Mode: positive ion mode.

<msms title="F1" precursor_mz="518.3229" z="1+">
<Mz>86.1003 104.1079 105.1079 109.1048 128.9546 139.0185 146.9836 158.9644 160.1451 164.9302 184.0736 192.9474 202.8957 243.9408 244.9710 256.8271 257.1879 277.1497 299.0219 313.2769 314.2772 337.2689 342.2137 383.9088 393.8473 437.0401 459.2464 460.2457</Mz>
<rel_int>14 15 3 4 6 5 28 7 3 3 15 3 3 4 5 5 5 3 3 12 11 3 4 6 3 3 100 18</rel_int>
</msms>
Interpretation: Lipid LPC 16:0 (C24H50NO7P, [M+Na]+); chains and positions are not fixed. RT = 6.2 min.
Peaks: 104.1079: C5H14NO+; 146.9836: C4H4O4P+; 459.2464: C21H41NaO7P+ (C3H9N lost); 460.2457: C20H40NNaO7P+ (C4H10 lost)

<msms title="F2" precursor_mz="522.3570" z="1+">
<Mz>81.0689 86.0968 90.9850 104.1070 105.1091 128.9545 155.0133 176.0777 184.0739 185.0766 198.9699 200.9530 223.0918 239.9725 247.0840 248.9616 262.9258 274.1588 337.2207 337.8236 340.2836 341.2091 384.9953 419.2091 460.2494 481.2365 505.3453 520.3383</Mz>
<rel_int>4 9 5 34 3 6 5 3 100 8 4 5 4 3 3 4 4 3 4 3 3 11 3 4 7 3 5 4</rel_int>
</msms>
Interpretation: Lipid: LPC 18:1 (C26H52NO7P, [M+H]+). RT = 6.3 min.
Peaks: 86.0968: C5H12N+; 104.1070: C5H14NO+; 184.0739: C5H15NO4P+; 341.2091: C15H34O6P+ (C11H19NO lost)

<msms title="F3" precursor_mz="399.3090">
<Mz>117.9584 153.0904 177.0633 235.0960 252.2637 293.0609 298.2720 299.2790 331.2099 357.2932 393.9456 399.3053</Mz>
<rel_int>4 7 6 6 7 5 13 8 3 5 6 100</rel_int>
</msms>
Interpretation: Unassigned. RT = 6.7 min

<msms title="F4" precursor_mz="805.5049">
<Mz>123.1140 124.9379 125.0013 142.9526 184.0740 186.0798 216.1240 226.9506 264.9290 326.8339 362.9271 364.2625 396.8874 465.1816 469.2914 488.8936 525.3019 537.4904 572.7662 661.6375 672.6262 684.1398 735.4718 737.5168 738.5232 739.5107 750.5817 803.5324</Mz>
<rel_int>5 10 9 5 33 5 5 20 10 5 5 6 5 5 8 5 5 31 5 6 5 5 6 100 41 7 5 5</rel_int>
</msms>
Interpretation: Unassigned. RT = 6.8 min

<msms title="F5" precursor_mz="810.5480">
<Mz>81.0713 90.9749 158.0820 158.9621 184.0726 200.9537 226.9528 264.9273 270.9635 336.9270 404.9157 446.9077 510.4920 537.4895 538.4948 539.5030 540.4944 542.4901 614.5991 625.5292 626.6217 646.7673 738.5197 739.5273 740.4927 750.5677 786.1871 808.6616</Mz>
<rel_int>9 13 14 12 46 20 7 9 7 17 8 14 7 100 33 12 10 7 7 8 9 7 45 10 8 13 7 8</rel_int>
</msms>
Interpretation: No annotation. RT = 6.8 min

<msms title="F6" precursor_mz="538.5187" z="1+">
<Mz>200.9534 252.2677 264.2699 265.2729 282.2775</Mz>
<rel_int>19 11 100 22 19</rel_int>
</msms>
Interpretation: [M+H]+ of Cer 18:1;O2/16:0, C34H67NO3 (rule-based lipid annotation). RT = 6.9 min.
Peaks: 252.2677: C17H34N+; 264.2699: C18H34N+

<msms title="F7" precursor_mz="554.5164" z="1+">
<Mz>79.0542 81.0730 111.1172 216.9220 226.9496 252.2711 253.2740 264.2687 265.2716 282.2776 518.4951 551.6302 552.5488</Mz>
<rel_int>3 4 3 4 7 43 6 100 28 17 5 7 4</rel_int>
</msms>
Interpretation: Ion C34H68NO4+, likely [M+H]+ of C34H67NO4; structure open. RT = 7.0 min.
Peaks: 252.2711: C17H34N+; 264.2687: C18H34N+; 518.4951: C34H64NO2+ (2 H2O lost)

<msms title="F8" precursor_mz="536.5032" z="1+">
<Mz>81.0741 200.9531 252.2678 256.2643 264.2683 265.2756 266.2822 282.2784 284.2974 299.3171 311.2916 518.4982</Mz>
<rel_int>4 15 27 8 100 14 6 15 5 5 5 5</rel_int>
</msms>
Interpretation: Head-group and chain ions give ceramide: Cer 18:1;O2/16:1, C34H65NO3, [M+H]+. RT = 7.0 min.
Peaks: 252.2678: C17H34N+; 256.2643: C16H34NO+; 264.2683: C18H34N+; 282.2784: C18H36NO+; 284.2974: C18H38NO+; 518.4982: C34H64NO2+ (H2O lost)

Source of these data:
Organism: Prevotella disiens
Acquired on: maXis
Study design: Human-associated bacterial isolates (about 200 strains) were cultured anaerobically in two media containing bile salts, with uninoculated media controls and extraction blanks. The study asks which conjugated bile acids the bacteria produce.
Sample: medium: fecal culture medium with bile salts; strain: Prevotella disiens DNF00882; method: polar C18 reverse phase, positive ESI, maXis Q-ToF; material: bacterial culture; extract: methanol; time: 72 h anaerobic incubation
Project: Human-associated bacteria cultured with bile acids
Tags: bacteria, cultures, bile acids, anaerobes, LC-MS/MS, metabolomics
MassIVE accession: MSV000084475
